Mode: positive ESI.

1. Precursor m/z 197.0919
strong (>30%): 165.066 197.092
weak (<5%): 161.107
Ion formula C9H13N2O3+; adduct and structure open. Observed at 1.5 min.
Fragment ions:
  197.092: C9H13N2O3+ precursor
  165.066: C8H9N2O2+ (loss of CH4O)

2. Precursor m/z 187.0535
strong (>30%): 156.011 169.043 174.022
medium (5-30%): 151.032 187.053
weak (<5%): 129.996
C7H11N2O2S+; most likely C7H10N2O2S as [M+H]+. No structure assigned. Class: Azoles. Observed at 2.8 min.
Ranked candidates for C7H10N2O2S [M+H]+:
  47% 2-(1-hydroxyethyl)-N-methyl-1,3-thiazole-4-carboxamide, CNC(=O)c1csc(C(C)O)n1
  53% none of these
Fragment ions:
  187.053: C7H11N2O2S+ precursor
  169.043: C7H9N2OS+ (loss of H2O)
  156.011: C6H6NO2S+ (loss of CH5N)
  151.032: C7H7N2S+ (loss of 2 H2O)
  129.996: C4H4NO2S+ (loss of C3H7N)

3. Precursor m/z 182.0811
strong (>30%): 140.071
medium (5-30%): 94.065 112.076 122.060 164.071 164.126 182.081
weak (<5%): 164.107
Ion formula C9H12NO3+; adduct and structure open. Observed at 2.5 min.
Fragment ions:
  182.081: C9H12NO3+ precursor
  164.071: C9H10NO2+ (loss of H2O)
  140.071: C7H10NO2+ (loss of C2H2O)
  122.060: C7H8NO+ (loss of C2H4O2)
  112.076: C6H10NO+ (loss of C3H2O2)
  94.065: C6H8N+ (loss of C3H4O3)

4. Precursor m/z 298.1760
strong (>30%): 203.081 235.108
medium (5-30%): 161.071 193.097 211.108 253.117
Tentative composition C14H24N3O4+. Observed at 2.4 min.
Fragment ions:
  235.108: C12H15N2O3+ (loss of C2H9NO)
  211.108: C10H15N2O3+ (loss of C4H9NO)
  203.081: C11H11N2O2+ (loss of C3H13NO2)
  193.097: C10H13N2O2+
  161.071: C9H9N2O+

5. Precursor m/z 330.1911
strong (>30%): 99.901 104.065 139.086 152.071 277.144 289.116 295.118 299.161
Not annotated. Observed at 2.4 min.

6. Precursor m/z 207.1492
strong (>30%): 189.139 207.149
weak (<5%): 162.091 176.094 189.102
C12H19N2O+; most likely C12H18N2O as [M+H]+. No structure assigned. Observed at 3.2 min.
Fragment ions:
  207.149: C12H19N2O+ precursor
  189.139: C12H17N2+ (loss of H2O)
  162.091: C10H12NO+ (loss of C2H7N)

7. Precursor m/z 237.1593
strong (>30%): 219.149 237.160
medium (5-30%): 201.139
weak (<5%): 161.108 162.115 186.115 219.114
Ion formula C13H21N2O2+; adduct and structure open. Observed at 3.0 min.
Fragment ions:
  237.160: C13H21N2O2+ precursor
  219.149: C13H19N2O+ (loss of H2O)
  201.139: C13H17N2+ (loss of 2 H2O)
  161.108: C10H13N2+ (loss of C3H8O2)

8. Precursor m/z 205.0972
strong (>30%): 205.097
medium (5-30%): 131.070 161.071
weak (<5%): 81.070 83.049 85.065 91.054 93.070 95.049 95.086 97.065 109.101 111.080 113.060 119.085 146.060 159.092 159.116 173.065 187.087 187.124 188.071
Ion formula C11H13N2O2+; adduct and structure open. Observed at 3.2 min.
Fragment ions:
  205.097: C11H13N2O2+ precursor
  188.071: C11H10NO2+ (loss of NH3)
  187.087: C11H11N2O+ (loss of H2O)
  161.071: C9H9N2O+ (loss of C2H4O)
  159.092: C10H11N2+ (loss of CH2O2)
  146.060: C9H8NO+ (loss of C2H5NO)
  119.085: C9H11+ (loss of C2H2N2O2)
  113.060: C6H9O2+ (loss of C5H4N2)
  111.080: C7H11O+ (loss of C4H2N2O)
  109.101: C8H13+ (loss of C3N2O2)
  97.065: C6H9O+
  95.086: C7H11+
  95.049: C6H7O+
  93.070: C7H9+
  91.054: C7H7+
  85.065: C5H9O+
  83.049: C5H7O+
  81.070: C6H9+

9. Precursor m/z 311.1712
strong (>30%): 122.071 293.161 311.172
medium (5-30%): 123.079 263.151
Formula C14H22N4O4 ([M+H]+), rings plus double bonds: 6. No structure assigned. Observed at 1.9 min.
Fragment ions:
  311.172: C14H23N4O4+ precursor
  293.161: C14H21N4O3+ (loss of H2O)
  263.151: C13H19N4O2+ (loss of CH4O2)
  123.079: C6H9N3+•
  122.071: C6H8N3+

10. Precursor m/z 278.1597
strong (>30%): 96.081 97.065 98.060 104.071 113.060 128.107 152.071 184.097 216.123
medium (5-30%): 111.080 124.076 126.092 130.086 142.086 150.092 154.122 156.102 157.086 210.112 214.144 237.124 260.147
C12H24NO6+; most likely C12H23NO6 as [M+H]+. No structure assigned. Observed at 2.7 min.
Fragment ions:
  216.123: C10H18NO4+ (loss of C2H6O2)
  214.144: C11H20NO3+ (loss of CH2O2 + H2O)
  210.112: C11H16NO3+ (loss of CH8O3)
  184.097: C9H14NO3+ (loss of C3H10O3)
  157.086: C8H13O3+
  156.102: C8H14NO2+
  154.122: C9H16NO+
  152.071: C8H10NO2+
  150.092: C9H12NO+
  142.086: C7H12NO2+
  130.086: C6H12NO2+
  128.107: C7H14NO+
  126.092: C7H12NO+
  124.076: C7H10NO+
  113.060: C6H9O2+
  111.080: C7H11O+
  104.071: C4H10NO2+
  98.060: C5H8NO+
  97.065: C6H9O+
  96.081: C6H10N+

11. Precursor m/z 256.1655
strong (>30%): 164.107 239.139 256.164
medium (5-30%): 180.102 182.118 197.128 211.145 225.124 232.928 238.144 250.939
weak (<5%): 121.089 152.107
Ion formula C12H22N3O3+; adduct and structure open. Observed at 0.9 min.
Fragment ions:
  256.164: C12H22N3O3+ precursor
  239.139: C12H19N2O3+ (loss of NH3)
  225.124: C11H17N2O3+ (loss of CH5N)
  211.145: C11H19N2O2+ (loss of CH3NO)
  197.128: C10H17N2O2+ (loss of C2H5NO)
  182.118: C10H16NO2+ (loss of C2H6N2O)
  180.102: C10H14NO2+ (loss of C2H8N2O)
  164.107: C10H14NO+ (loss of C2H8N2O2)
  152.107: C9H14NO+

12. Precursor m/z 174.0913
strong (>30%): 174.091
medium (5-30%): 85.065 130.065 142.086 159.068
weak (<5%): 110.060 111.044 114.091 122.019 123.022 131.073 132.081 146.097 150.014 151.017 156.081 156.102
Ion formula C11H12NO+; adduct and structure open. Observed at 2.3 min.
Fragment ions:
  174.091: C11H12NO+ precursor
  159.068: C10H9NO+•
  156.081: C11H10N+ (loss of H2O)
  146.097: C10H12N+ (loss of CO)
  132.081: C9H10N+ (loss of C2H2O)
  131.073: C9H9N+•
  130.065: C9H8N+ (loss of C2H4O)
  110.060: C6H8NO+ (loss of C5H4)
  85.065: C5H9O+ (loss of C6H3N)

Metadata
Source given for the study: environmental samples
MS platform: Q Exactive
Study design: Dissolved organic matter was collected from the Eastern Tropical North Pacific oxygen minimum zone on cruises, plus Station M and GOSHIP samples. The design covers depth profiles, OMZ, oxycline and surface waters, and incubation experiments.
Extract: solid phase extraction (PPL), methanol
Material: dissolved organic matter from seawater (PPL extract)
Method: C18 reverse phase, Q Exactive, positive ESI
Project: Lab ETNP 2017 and 2018
Repository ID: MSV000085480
